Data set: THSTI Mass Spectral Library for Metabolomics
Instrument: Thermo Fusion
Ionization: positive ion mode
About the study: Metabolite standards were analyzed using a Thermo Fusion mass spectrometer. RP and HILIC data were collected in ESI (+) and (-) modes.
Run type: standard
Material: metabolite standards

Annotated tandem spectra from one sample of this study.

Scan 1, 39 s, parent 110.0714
high, > 30 % at m/z 83.0606 [C4H7N2+]	93.0450 [C5H5N2+].
mid, 10–30 % at m/z 81.0453 [C4H5N2+]	82.0532	90.9484	110.0722 [C5H8N3+ precursor].
low, ≤ 10 % at m/z 79.0550	81.8767	84.8854.
Annotation: Composition C5H8N3+; not identified further. May be an in-source fragment. (p = 1.00)

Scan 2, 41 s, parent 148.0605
high, > 30 % at m/z 88.0402 [C3H6NO2+]	102.0559 [C4H8NO2+].
mid, 10–30 % at m/z 84.0452 [C4H6NO+].
Annotation: Likely formula C5H9NO4 ([M+H]+, ion C5H10NO4+). (p = 0.98).
Possible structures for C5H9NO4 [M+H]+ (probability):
- glutamic acid, NC(CCC(=O)O)C(=O)O: 0.50
- CC(N)(CC(=O)O)C(=O)O: 0.08
- 3-Aminopentanedioic acid, NC(CC(=O)O)CC(=O)O: 0.07
- N-methyl-d-aspartic acid, CNC(CC(=O)O)C(=O)O: 0.03
- none of these: 0.32

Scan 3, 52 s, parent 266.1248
high, > 30 % at m/z 110.0716 [C5H8N3+]	176.0821 [C9H10N3O+].
mid, 10–30 % at m/z 84.0447 [C4H6NO+]	221.1036 [C10H13N4O2+].
low, ≤ 10 % at m/z 83.0606	111.0749	132.9586	148.0870	155.0931 [C6H11N4O+]	165.0772	166.0614	177.0859	204.0771 [C10H10N3O2+]	231.0881	249.0985.
Annotation: Likely formula C11H15N5O3 ([M+H]+, ion C11H16N5O3+). Class: Carboxylic acids and derivatives. (p = 0.82).
Possible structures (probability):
- NC(=O)CCC1NC(=O)C(Cc2cnc[nH]2)NC1=O as [M+H]+ (in silico): 0.16
- NC(=O)C(Cc1cnc[nH]1)NC(=O)C1CCC(=O)N1 as [M+H]+: 0.06
- glutaminylhistidine, NC(=O)CCC(N)C(=O)NC(Cc1cnc[nH]1)C(=O)O as [M+H-H2O]+: 0.03
- none of these: 0.75

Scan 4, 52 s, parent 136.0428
high, > 30 % at m/z 84.9605	90.0375 [C3H8NS+]	91.0545.
low, ≤ 10 % at m/z 52.9107	90.9484	109.0115.
Annotation: Likely formula C4H9NO2S ([M+H]+, ion C4H10NO2S+). (p = 1.00).
Possible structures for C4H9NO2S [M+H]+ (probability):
- Homocysteine, NC(CCS)C(=O)O: 0.34
- none of these: 0.66

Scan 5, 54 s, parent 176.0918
high, > 30 % at m/z 84.0815 [C5H10N+]	130.0864 [C6H12NO2+].
mid, 10–30 % at m/z 85.0292 [C4H5O2+].
low, ≤ 10 % at m/z 84.9602	90.9484	112.0766	128.1657	131.0904	138.0675	146.9977	158.0821.
Annotation: Likely formula C7H13NO4 ([M+H]+, ion C7H14NO4+). Class: Carboxylic acids and derivatives. (p = 0.97).
Possible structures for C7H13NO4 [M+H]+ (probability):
- 2-(dimethylamino)pentanedioic acid, CN(C)C(CCC(=O)O)C(=O)O: 0.19
- 2-(ethylamino)pentanedioic acid, CCNC(CCC(=O)O)C(=O)O: 0.03
- none of these: 0.78

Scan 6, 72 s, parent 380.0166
high, > 30 % at m/z 112.0512	247.9756	362.0084 [C15H9FN3O3S2+]	380.0196 [C15H11FN3O4S2+ precursor].
mid, 10–30 % at m/z 92.9189	330.9749.
Annotation: Formula C15H10FN3O4S2 ([M+H]+), rings plus double bonds: 12. No structure assigned.

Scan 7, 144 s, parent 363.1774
high, > 30 % at m/z 110.0715 [C5H8N3+ histidine immonium]	115.0868 [C5H11N2O+ (*N1CCCC1C(N)=O)]	176.0821 [C9H10N3O+]	221.1035 [C10H13N4O2+ (*C(Cc1cnc[nH]1)NC(=O)C1CCC(=O)N1)].
mid, 10–30 % at m/z 204.0783 [C12H12O3+•]	249.0987 [C11H13N4O3+ (*C(=O)C(Cc1cnc[nH]1)NC(=O)C1CCC(=O)N1)].
low, ≤ 10 % at m/z 50.0275	55.9377	146.0104	166.0621 [C7H8N3O2+]	181.8927	188.1335.
Annotation: C16H22N6O4, seen as [M+H]+. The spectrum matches Thyrotropin releasing hormone, NC(=O)C1CCCN1C(=O)C(Cc1cnc[nH]1)NC(=O)C1CCC(=O)N1 (MSI level 2).

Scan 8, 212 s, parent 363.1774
high, > 30 % at m/z 110.0717 [C5H8N3+ histidine immonium]	115.0870 [C5H11N2O+ (*N1CCCC1C(N)=O)]	176.0823 [C9H10N3O+]	221.1039 [C10H13N4O2+ (*C(Cc1cnc[nH]1)NC(=O)C1CCC(=O)N1)]	249.0989 [C11H13N4O3+ (*C(=O)C(Cc1cnc[nH]1)NC(=O)C1CCC(=O)N1)].
mid, 10–30 % at m/z 166.0616 [C7H8N3O2+]	204.0773 [C10H10N3O2+].
low, ≤ 10 % at m/z 116.0902	177.0858	222.1077	234.1353 [C11H16N5O+]	250.1025	263.1143 [C12H15N4O3+].
Annotation: C16H22N6O4, seen as [M+H]+. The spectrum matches Thyrotropin releasing hormone, NC(=O)C1CCCN1C(=O)C(Cc1cnc[nH]1)NC(=O)C1CCC(=O)N1 (MSI level 2).

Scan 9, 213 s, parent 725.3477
high, > 30 % at m/z 115.0869 [C5H11N2O+]	221.1036 [C10H13N4O2+]	249.0985 [C11H13N4O3+]	363.1779.
low, ≤ 10 % at m/z 110.0715	166.0614	176.0821	204.0772	250.1023	263.1143	346.1515	364.1818.
Annotation: Composition C32H45N12O8+; not identified further. (p = 1.00)

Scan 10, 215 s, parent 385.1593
high, > 30 % at m/z 243.0855 [C10H12N4NaO2+]	271.0805 [C11H12N4NaO3+]	385.1599 [C16H22N6NaO4+ precursor].
low, ≤ 10 % at m/z 54.9917	88.8734	104.9630	115.8433	137.0688 [C5H10N2NaO+]	181.2141	215.8976	227.0908 [C10H12N4NaO+]	234.0734	244.0890	260.2545	274.1275 [C11H17N5NaO2+]	289.0913	344.3402.
Annotation: Level 2: Thyrotropin releasing hormone | C16H22N6O4 | [M+Na]+ | NC(=O)C1CCCN1C(=O)C(Cc1cnc[nH]1)NC(=O)C1CCC(=O)N1 Stereochemistry is not determined.

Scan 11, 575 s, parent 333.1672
high, > 30 % at m/z 333.1675 [C17H26NaO5+ precursor].
mid, 10–30 % at m/z 277.1048 [C13H18NaO5+].
low, ≤ 10 % at m/z 70.0874	72.9931 [C2HO3+]	82.9152.
Annotation: Composition C17H26NaO5+; not identified further. (p = 0.95)

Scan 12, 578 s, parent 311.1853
high, > 30 % at m/z 209.1175 [C12H17O3+].
mid, 10–30 % at m/z 153.0560 [C8H9O3+].
low, ≤ 10 % at m/z 76.9523	83.0580	85.9307	95.0082	111.0448 [C6H7O2+]	153.0499	181.1235 [C11H17O2+]	191.1077 [C12H15O2+]	208.8834	210.1222	222.7428	237.1141	250.2887.
Annotation: Composition C17H27O5+; not identified further. This ion alone may not settle the call. (p = 0.94)

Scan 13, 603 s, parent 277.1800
high, > 30 % at m/z 235.1695 [C15H23O2+].
mid, 10–30 % at m/z 147.0453 [C9H7O2+]	179.1081.
low, ≤ 10 % at m/z 200.9257.
Annotation: Composition C17H25O3+; not identified further. (p = 0.95)
